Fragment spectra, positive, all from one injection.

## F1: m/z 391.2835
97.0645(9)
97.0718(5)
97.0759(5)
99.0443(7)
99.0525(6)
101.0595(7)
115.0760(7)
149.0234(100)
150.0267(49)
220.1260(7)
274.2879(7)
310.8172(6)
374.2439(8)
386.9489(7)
The ion is C24H39O4+. Class: Benzene and substituted derivatives. It comes off at 30.3 min.
Peak assignments: 97.0645: C6H9O+ | 99.0443: C5H7O2+ | 101.0595: C5H9O2+ | 115.0760: C6H11O2+ | 149.0234: C8H5O3+
Ranked candidates for C24H38O4 [M+H]+: Di-n-2-propylpentylphthalate, CCCC(CCC)COC(=O)c1ccccc1C(=O)OCC(CCC)CCC 0.04 | Dioctyl Phthalate, CCCCCCCCOC(=O)c1ccccc1C(=O)OCCCCCCCC 0.04 | Diisooctyl phthalate, CC(C)CCCCCOC(=O)c1ccccc1C(=O)OCCCCCC(C)C 0.03 | other 0.89

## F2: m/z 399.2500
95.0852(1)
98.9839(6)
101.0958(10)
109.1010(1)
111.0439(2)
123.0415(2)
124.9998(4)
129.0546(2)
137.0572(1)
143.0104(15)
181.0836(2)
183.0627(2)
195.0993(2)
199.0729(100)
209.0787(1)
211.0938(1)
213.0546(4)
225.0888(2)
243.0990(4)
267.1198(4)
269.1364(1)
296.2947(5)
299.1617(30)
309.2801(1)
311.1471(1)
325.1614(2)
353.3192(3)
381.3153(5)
Tentative: Tri(butoxyethyl)phosphate (C18H39O7P, [M+H]+), C(CCC)OCCOP(=O)(OCCOCCCC)OCCOCCCC, or a close isomer. Compound class: Organic phosphoric acids and derivatives. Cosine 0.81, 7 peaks. It comes off at 31.0 min.
Peak assignments: 98.9839: H4O4P+ | 101.0958: C6H13O+ | 124.9998: C2H6O4P+ | 143.0104: C2H8O5P+ | 199.0729: C6H16O5P+ | 225.0888: C8H18O5P+ (loss of C10H22O2) | 243.0990: C8H20O6P+ (loss of C10H20O) | 299.1617: C12H28O6P+ (loss of C6H12O)

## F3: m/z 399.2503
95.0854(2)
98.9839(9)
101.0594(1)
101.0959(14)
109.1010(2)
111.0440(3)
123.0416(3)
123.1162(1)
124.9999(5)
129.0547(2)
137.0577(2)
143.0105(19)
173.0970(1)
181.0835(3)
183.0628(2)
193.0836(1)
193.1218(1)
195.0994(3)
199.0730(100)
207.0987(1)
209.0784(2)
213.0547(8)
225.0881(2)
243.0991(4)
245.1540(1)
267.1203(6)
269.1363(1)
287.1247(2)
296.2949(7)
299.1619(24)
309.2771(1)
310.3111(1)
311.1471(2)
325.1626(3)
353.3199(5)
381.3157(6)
Tentative: Tri(butoxyethyl)phosphate (C18H39O7P, [M+H]+), CCCCOCCOP(=O)(OCCOCCCC)OCCOCCCC, or a close isomer. Class: Organic phosphoric acids and derivatives. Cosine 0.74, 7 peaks. It comes off at 31.3 min.
Peak assignments: 98.9839: H4O4P+ | 101.0959: C6H13O+ | 124.9999: C2H6O4P+ | 143.0105: C2H8O5P+ | 199.0730: C6H16O5P+ | 225.0881: C8H18O5P+ (loss of C10H22O2) | 243.0991: C8H20O6P+ (loss of C10H20O) | 299.1619: C12H28O6P+ (loss of C6H12O)

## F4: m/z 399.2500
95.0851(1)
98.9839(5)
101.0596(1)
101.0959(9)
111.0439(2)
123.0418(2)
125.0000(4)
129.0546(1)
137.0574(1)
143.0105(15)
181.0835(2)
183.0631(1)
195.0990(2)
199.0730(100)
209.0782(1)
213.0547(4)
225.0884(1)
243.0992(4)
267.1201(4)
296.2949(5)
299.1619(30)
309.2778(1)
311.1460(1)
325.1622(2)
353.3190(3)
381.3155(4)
[M+H]+ of C18H39O7P. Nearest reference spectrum Tri(butoxyethyl)phosphate, CCCCOCCOP(=O)(OCCOCCCC)OCCOCCCC; the fit is partial, so an isomer is as likely. (Organic phosphoric acids and derivatives). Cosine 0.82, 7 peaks. It comes off at 31.5 min.
Peak assignments: 98.9839: H4O4P+ | 101.0959: C6H13O+ | 125.0000: C2H6O4P+ | 143.0105: C2H8O5P+ | 199.0730: C6H16O5P+ | 225.0884: C8H18O5P+ (loss of C10H22O2) | 243.0992: C8H20O6P+ (loss of C10H20O) | 299.1619: C12H28O6P+ (loss of C6H12O)

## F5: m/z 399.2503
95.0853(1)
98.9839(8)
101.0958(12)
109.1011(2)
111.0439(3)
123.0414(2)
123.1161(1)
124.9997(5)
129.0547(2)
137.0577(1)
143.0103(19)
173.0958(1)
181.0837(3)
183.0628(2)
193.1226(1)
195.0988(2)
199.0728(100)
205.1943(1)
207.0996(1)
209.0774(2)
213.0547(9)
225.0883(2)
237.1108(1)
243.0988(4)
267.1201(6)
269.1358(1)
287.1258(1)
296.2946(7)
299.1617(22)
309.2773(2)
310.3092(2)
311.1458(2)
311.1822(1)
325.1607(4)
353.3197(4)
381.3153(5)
[M+H]+ of C18H39O7P. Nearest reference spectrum Tri(butoxyethyl)phosphate, O(CCOCCCC)P(=O)(OCCOCCCC)OCCOCCCC; the fit is partial, so an isomer is as likely. Class: Organic acids and derivatives / Organic phosphoric acids and derivatives. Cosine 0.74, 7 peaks. It comes off at 31.9 min.
Peak assignments: 98.9839: H4O4P+ | 101.0958: C6H13O+ | 124.9997: C2H6O4P+ | 143.0103: C2H8O5P+ | 199.0728: C6H16O5P+ | 225.0883: C8H18O5P+ (loss of C10H22O2) | 243.0988: C8H20O6P+ (loss of C10H20O) | 299.1617: C12H28O6P+ (loss of C6H12O)

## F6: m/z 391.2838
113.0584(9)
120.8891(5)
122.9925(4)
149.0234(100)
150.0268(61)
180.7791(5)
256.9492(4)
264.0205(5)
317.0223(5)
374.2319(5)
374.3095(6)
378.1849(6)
The ion is C24H39O4+. Class: Benzene and substituted derivatives. It comes off at 32.1 min.
Peak assignments: 113.0584: C6H9O2+ | 149.0234: C8H5O3+
Ranked candidates for C24H38O4 [M+H]+: Dioctyl Phthalate, CCCCCCCCOC(=O)c1ccccc1C(=O)OCCCCCCCC 0.06 | Di-n-2-propylpentylphthalate, CCCC(CCC)COC(=O)c1ccccc1C(=O)OCC(CCC)CCC 0.04 | Diisooctyl phthalate, CC(C)CCCCCOC(=O)c1ccccc1C(=O)OCCCCCC(C)C 0.04 | other 0.86

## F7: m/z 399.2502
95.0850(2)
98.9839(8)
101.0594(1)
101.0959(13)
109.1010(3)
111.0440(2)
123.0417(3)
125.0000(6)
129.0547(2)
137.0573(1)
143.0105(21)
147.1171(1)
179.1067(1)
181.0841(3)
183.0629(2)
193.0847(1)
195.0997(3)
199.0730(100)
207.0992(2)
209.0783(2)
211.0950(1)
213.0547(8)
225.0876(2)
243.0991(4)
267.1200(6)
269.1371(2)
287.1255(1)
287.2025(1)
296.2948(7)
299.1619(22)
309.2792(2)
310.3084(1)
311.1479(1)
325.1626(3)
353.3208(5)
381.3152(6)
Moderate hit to Tri(butoxyethyl)phosphate, CCCCOCCOP(=O)(OCCOCCCC)OCCOCCCC; C18H39O7P as [M+H]+. The formula is firmer than the structure. Compound class: Organic acids and derivatives > Organic phosphoric acids and derivatives. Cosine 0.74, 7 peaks. It comes off at 32.2 min.
Peak assignments: 98.9839: H4O4P+ | 101.0959: C6H13O+ | 125.0000: C2H6O4P+ | 143.0105: C2H8O5P+ | 199.0730: C6H16O5P+ | 225.0876: C8H18O5P+ (loss of C10H22O2) | 243.0991: C8H20O6P+ (loss of C10H20O) | 299.1619: C12H28O6P+ (loss of C6H12O)

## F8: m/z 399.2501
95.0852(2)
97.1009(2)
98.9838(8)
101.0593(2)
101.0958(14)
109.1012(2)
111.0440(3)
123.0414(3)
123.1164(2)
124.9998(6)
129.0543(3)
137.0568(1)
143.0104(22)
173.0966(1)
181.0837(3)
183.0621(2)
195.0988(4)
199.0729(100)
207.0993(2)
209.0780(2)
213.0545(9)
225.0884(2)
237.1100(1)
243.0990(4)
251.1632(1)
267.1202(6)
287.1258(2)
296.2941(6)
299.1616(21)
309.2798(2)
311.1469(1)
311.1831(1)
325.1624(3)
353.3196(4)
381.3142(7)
Tentative: Tri(butoxyethyl)phosphate (C18H39O7P, [M+H]+), C(CC)COCCOP(=O)(OCCOCCCC)OCCOCCCC, or a close isomer. Compound class: Organic acids and derivatives > Organic phosphoric acids and derivatives. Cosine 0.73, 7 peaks. It comes off at 32.4 min.
Peak assignments: 98.9838: H4O4P+ | 101.0958: C6H13O+ | 124.9998: C2H6O4P+ | 143.0104: C2H8O5P+ | 199.0729: C6H16O5P+ | 225.0884: C8H18O5P+ (loss of C10H22O2) | 243.0990: C8H20O6P+ (loss of C10H20O) | 299.1616: C12H28O6P+ (loss of C6H12O)

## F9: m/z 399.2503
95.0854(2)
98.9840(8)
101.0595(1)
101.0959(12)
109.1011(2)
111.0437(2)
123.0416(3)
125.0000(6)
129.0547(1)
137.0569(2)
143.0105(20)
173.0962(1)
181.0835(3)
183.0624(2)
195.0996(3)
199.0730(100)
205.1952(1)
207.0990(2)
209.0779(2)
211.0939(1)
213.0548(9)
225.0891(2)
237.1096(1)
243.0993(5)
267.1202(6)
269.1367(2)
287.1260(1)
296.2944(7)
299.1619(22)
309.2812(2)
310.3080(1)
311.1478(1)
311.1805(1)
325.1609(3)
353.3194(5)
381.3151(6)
[M+H]+ of C18H39O7P. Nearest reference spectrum Tri(butoxyethyl)phosphate, CCCCOCCOP(=O)(OCCOCCCC)OCCOCCCC; the fit is partial, so an isomer is as likely. Belongs to Organic phosphoric acids and derivatives. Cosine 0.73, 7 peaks. It comes off at 32.5 min.
Peak assignments: 98.9840: H4O4P+ | 101.0959: C6H13O+ | 125.0000: C2H6O4P+ | 143.0105: C2H8O5P+ | 199.0730: C6H16O5P+ | 225.0891: C8H18O5P+ (loss of C10H22O2) | 243.0993: C8H20O6P+ (loss of C10H20O) | 299.1619: C12H28O6P+ (loss of C6H12O)

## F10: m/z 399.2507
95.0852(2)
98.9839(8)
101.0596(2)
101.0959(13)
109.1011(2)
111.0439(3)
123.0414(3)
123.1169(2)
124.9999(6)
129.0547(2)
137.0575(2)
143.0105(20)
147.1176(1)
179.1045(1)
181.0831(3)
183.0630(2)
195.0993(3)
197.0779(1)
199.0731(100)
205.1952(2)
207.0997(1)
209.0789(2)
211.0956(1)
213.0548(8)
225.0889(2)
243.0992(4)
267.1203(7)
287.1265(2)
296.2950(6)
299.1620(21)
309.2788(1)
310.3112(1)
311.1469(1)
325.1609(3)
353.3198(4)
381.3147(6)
Formula C18H39O7P, ion [M+H]+. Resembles Tri(butoxyethyl)phosphate (CCCCOCCOP(=O)(OCCOCCCC)OCCOCCCC) but not peak for peak; possibly an isomer. (Organic acids and derivatives / Organic phosphoric acids and derivatives). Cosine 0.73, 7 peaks. It comes off at 32.7 min.
Peak assignments: 98.9839: H4O4P+ | 101.0959: C6H13O+ | 124.9999: C2H6O4P+ | 143.0105: C2H8O5P+ | 199.0731: C6H16O5P+ | 225.0889: C8H18O5P+ (loss of C10H22O2) | 243.0992: C8H20O6P+ (loss of C10H20O) | 299.1620: C12H28O6P+ (loss of C6H12O)

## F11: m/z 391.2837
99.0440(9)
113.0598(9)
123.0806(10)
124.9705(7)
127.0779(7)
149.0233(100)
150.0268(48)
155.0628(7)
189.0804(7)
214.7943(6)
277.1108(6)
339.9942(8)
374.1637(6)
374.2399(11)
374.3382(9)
The ion is C24H39O4+. Class: Benzene and substituted derivatives. It comes off at 32.8 min.
Peak assignments: 99.0440: C5H7O2+ | 113.0598: C6H9O2+ | 123.0806: C8H11O+ | 149.0233: C8H5O3+
Ranked candidates for C24H38O4 [M+H]+: Dioctyl Phthalate, CCCCCCCCOC(=O)c1ccccc1C(=O)OCCCCCCCC 0.05 | Di-n-2-propylpentylphthalate, CCCC(CCC)COC(=O)c1ccccc1C(=O)OCC(CCC)CCC 0.04 | Diisooctyl phthalate, CC(C)CCCCCOC(=O)c1ccccc1C(=O)OCCCCCC(C)C 0.04 | other 0.87

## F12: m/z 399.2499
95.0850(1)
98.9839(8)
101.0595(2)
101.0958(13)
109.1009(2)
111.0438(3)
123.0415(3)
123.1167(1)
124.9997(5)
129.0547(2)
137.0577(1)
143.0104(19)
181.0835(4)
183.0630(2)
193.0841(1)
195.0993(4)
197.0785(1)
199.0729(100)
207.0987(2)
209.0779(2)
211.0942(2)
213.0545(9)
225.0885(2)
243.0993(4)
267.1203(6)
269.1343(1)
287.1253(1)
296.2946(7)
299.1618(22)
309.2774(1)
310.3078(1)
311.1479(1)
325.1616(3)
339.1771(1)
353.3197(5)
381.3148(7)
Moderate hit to Tri(butoxyethyl)phosphate, CCCCOCCOP(=O)(OCCOCCCC)OCCOCCCC; C18H39O7P as [M+H]+. The formula is firmer than the structure. Compound class: Organic acids and derivatives / Organic phosphoric acids and derivatives. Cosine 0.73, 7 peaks. It comes off at 32.8 min.
Peak assignments: 98.9839: H4O4P+ | 101.0958: C6H13O+ | 124.9997: C2H6O4P+ | 143.0104: C2H8O5P+ | 199.0729: C6H16O5P+ | 225.0885: C8H18O5P+ (loss of C10H22O2) | 243.0993: C8H20O6P+ (loss of C10H20O) | 299.1618: C12H28O6P+ (loss of C6H12O)

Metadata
Mass spectrometer: LTQ Velos ETD
Run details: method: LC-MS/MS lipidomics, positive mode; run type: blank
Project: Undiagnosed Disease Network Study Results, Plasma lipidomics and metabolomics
